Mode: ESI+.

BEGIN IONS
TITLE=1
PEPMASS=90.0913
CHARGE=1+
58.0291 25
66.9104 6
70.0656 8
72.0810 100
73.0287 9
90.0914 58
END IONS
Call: Likely formula C4H11NO ([M+H]+, ion C4H12NO+). Retention 523 s. Collision energy 53.
Ranked candidates for C4H11NO [M+H]+: Dimethylethanolamine, CN(C)CCO, p=0.30 | 2-(ethylamino)ethanol, CCNCCO, p=0.05 | something else, p=0.65
Fragment ions: m/z 72.0810 C4H10N+ (loss of H2O) | m/z 90.0914 C4H12NO+ precursor

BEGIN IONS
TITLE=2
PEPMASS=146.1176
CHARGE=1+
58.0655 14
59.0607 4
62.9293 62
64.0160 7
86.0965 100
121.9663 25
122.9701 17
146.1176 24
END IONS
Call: Composition C7H16NO2+; not identified further. Retention 533 s. Collision energy 53.
Fragment ions: m/z 58.0655 C3H8N+ (loss of C4H8O2) | m/z 86.0965 C5H12N+ (loss of C2H4O2) | m/z 146.1176 C7H16NO2+ precursor

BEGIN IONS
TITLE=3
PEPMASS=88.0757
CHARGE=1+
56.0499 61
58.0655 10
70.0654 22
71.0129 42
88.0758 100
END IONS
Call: Likely formula C4H9NO ([M+H]+, ion C4H10NO+). Retention 549 s. Collision energy 53.
Ranked candidates for C4H9NO [M+H]+: 2-(1-Aziridinyl)ethanol, OCCN1CC1, p=0.23 | Morpholine, C1COCCN1, p=0.06 | butanal oxime, CCCC=NO, p=0.05 | N-butan-2-ylidenehydroxylamine, CCC(C)=NO, p=0.04 | 2-methylpropanal oxime, CC(C)C=NO, p=0.04 | something else, p=0.58
Fragment ions: m/z 56.0499 C3H6N+ (loss of CH4O) | m/z 58.0655 C3H8N+ (loss of CH2O) | m/z 70.0654 C4H8N+ (loss of H2O) | m/z 88.0758 C4H10NO+ precursor

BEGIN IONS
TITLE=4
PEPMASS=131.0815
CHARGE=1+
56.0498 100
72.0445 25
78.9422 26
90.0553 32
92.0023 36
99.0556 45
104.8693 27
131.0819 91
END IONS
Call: Composition C5H11N2O2+; not identified further. Retention 649 s. Collision energy 53.
Fragment ions: m/z 56.0498 C3H6N+ (loss of C2H5NO2) | m/z 72.0445 C3H6NO+ (loss of C2H5NO) | m/z 90.0553 C3H8NO2+ (loss of C2H3N) | m/z 99.0556 C4H7N2O+ (loss of CH4O) | m/z 131.0819 C5H11N2O2+ precursor

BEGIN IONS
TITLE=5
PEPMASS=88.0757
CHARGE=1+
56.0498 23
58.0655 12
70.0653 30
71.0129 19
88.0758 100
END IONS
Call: Likely formula C4H9NO ([M+H]+, ion C4H10NO+). Retention 662 s. Collision energy 53.
Ranked candidates for C4H9NO [M+H]+: 2-(1-Aziridinyl)ethanol, OCCN1CC1, p=0.09 | butanal oxime, CCCC=NO, p=0.03 | N-propylformamide, CCCNC=O, p=0.03 | something else, p=0.85
Fragment ions: m/z 56.0498 C3H6N+ (loss of CH4O) | m/z 58.0655 C3H8N+ (loss of CH2O) | m/z 70.0653 C4H8N+ (loss of H2O) | m/z 88.0758 C4H10NO+ precursor

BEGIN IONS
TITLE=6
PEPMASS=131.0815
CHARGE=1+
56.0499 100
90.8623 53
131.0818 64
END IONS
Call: Composition C5H11N2O2+; not identified further. This ion alone may not settle the call. Retention 739 s. Collision energy 53.
Fragment ions: m/z 56.0499 C3H6N+ (loss of C2H5NO2) | m/z 131.0818 C5H11N2O2+ precursor

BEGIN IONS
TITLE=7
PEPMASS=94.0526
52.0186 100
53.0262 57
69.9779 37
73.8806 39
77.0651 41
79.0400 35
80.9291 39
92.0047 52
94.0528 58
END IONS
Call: Not annotated. Retention 939 s. Collision energy 53.

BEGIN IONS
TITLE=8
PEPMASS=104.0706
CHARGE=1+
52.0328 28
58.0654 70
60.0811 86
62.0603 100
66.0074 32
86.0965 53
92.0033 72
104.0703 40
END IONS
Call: Composition C4H10NO2+; not identified further. Retention 1004 s. Collision energy 53.
Ranked candidates for C4H9NO2 [M+H]+: N-Ethylglycine, CCNCC(=O)O, p=0.27 | 1-[hydroxy(methyl)amino]propan-2-one, CC(=O)CN(C)O, p=0.09 | 2-(dimethylamino)-2-hydroxyacetaldehyde, CN(C)C(O)C=O, p=0.07 | something else, p=0.57
Fragment ions: m/z 58.0654 C3H8N+ (loss of CH2O2) | m/z 60.0811 C3H10N+ (loss of CO2) | m/z 62.0603 C2H8NO+ (loss of C2H2O) | m/z 104.0703 C4H10NO2+ precursor

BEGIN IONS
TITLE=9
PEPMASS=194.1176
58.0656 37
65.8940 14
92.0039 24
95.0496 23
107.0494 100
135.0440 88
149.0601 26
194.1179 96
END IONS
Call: No confident match or formula. Retention 1046 s. Collision energy 53.

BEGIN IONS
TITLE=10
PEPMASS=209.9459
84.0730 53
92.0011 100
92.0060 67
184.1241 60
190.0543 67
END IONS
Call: No confident match or formula. Retention 1049 s. Collision energy 53.

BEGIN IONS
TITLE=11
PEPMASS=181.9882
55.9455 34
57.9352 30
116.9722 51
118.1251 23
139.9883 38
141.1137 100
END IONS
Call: Unassigned. Retention 1529 s. Collision energy 53.

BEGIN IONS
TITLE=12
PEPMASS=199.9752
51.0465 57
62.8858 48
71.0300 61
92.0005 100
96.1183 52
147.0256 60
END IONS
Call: Not annotated. Retention 1567 s. Collision energy 53.

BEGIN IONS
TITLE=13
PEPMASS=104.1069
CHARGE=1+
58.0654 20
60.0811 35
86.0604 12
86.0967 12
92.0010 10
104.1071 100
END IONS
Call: Composition C5H14NO+; not identified further. Likely class: Organonitrogen compounds. Retention 1684 s. Collision energy 53.
Fragment ions: m/z 58.0654 C3H8N+ (loss of C2H6O) | m/z 60.0811 C3H10N+ (loss of C2H4O) | m/z 86.0967 C5H12N+ (loss of H2O) | m/z 104.1071 C5H14NO+ precursor

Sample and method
Mass spectrometer: Thermo Q Exactive Orbitrap
Run type: blank
Title: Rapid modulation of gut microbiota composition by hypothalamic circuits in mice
